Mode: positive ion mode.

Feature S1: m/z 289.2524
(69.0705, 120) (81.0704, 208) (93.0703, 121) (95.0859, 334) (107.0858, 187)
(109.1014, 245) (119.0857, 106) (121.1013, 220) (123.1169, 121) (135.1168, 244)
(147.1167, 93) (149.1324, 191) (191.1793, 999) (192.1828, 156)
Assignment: Ion formula C20H33O+; adduct and structure open. Estimated probability 1.00. Retention time: 9.8 min.

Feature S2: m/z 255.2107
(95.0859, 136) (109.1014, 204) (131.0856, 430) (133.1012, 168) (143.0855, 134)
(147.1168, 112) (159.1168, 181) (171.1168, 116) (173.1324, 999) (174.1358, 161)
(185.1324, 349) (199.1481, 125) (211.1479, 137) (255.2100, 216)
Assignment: Ion formula C19H27+; adduct and structure open. Estimated probability 1.00. Retention time: 9.8 min.

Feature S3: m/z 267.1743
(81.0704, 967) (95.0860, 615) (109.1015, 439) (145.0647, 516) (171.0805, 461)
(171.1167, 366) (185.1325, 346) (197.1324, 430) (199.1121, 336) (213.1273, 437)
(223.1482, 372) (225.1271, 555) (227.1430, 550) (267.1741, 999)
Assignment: Ion formula C19H23O+; adduct and structure open. Estimated probability 1.00. Retention time: 9.8 min.

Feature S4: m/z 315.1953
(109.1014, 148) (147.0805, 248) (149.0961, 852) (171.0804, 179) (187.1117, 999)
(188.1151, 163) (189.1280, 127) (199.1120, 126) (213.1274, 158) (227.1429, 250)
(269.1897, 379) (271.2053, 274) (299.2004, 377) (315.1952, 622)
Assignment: Ion formula C20H27O3+; adduct and structure open. Estimated probability 1.00. Retention time: 9.8 min.

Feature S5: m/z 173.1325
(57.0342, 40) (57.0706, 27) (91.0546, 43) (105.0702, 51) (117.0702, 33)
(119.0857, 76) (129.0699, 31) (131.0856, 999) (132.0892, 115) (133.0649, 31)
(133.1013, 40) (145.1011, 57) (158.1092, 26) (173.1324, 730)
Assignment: Ion formula C13H17+; adduct and structure open. Estimated probability 0.97. Retention time: 9.8 min.

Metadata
Source given for the study: environmental samples
Mass spectrometer: Q Exactive HF
Preparation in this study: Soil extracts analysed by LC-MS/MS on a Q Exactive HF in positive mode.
Run details: setting: forest; method: positive mode LC-MS/MS, Q Exactive HF; material: forest soil
Data set: Tuebingen Forest Soil Meta-Metabolome
